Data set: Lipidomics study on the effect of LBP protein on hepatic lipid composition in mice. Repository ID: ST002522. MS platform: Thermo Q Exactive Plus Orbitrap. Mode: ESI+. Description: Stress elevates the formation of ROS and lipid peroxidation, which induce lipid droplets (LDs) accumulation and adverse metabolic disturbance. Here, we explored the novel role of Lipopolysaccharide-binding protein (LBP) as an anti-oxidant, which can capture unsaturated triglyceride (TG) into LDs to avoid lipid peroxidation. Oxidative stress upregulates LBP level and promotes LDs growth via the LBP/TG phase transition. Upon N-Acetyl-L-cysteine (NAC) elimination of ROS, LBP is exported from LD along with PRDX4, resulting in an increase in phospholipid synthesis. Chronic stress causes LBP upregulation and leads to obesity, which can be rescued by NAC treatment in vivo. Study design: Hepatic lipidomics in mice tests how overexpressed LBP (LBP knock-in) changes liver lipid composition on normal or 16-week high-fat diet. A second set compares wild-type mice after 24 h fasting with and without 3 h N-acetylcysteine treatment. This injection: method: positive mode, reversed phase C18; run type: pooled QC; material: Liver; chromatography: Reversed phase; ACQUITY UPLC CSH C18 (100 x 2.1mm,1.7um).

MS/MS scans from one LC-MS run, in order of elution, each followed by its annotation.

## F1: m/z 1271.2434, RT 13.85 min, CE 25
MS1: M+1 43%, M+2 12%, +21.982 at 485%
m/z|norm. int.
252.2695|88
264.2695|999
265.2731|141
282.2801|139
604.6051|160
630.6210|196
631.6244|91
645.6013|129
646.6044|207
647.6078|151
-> Not annotated.

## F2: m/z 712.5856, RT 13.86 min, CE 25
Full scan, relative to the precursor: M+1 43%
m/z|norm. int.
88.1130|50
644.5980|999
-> Unassigned.

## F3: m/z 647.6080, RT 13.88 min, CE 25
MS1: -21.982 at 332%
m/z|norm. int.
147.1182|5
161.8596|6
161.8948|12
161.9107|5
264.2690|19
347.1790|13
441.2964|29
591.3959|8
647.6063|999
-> No annotation.

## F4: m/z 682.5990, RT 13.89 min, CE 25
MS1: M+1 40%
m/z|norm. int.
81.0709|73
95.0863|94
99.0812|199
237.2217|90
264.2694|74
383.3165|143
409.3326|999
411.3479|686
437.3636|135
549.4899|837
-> [M+NH4]+ of TG 38:1, C41H76O6 (rule-based lipid annotation).
Peak assignments: 99.0812 C6H11O+; 95.0863 C7H11+; 81.0709 C6H9+

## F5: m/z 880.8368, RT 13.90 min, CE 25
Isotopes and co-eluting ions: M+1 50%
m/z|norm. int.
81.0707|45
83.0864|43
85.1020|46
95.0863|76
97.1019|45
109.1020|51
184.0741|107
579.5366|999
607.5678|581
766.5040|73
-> Lipid: TG 52:0 (C55H106O6, [M+NH4]+).
Peak assignments: 109.1020 C8H13+; 97.1019 C7H13+; 95.0863 C7H11+; 85.1020 C6H13+; 83.0864 C6H11+; 81.0707 C6H9+

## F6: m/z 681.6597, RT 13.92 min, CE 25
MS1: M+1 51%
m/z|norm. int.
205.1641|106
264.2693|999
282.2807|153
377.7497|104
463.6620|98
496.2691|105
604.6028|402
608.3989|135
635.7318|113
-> Unassigned.

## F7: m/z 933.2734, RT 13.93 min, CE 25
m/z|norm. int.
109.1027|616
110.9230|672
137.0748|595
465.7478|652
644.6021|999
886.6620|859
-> Unassigned.

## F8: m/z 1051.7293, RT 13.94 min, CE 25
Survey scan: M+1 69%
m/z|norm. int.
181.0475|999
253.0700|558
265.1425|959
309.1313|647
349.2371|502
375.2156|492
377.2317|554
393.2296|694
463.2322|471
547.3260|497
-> No annotation.

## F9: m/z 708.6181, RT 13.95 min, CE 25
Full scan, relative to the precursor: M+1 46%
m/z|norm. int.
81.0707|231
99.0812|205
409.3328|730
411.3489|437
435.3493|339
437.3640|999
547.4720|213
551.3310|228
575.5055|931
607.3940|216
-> [M+NH4]+ of TG 40:2, C43H78O6 (rule-based lipid annotation).
Peak assignments: 435.3493 C27H47O4+; 411.3489 C25H47O4+; 99.0812 C6H11O+; 81.0707 C6H9+

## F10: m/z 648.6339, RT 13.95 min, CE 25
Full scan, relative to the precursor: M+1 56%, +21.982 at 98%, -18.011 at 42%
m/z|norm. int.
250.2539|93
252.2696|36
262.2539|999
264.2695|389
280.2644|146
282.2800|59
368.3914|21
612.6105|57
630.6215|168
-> [M+H]+ of Cer 42:2;O2, C42H81NO3 (rule-based lipid annotation).
Peak assignments: 630.6215 C42H80NO2+ (loss of H2O); 612.6105 C42H78NO+ (loss of 2 H2O)

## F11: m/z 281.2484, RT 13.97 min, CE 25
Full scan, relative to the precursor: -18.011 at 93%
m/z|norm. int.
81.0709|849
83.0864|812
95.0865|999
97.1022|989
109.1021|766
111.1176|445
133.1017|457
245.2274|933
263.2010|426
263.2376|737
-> The ion is C18H33O2+. Class: Fatty Acyls.
Peak assignments: 245.2274 C18H29+ (loss of 2 H2O); 133.1017 C10H13+; 111.1176 C8H15+; 109.1021 C8H13+; 97.1022 C7H13+; 95.0865 C7H11+; 83.0864 C6H11+; 81.0709 C6H9+

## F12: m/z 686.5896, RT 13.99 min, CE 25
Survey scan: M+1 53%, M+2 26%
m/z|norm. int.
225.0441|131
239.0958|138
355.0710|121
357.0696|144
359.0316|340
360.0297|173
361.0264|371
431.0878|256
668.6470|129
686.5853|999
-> Unassigned.
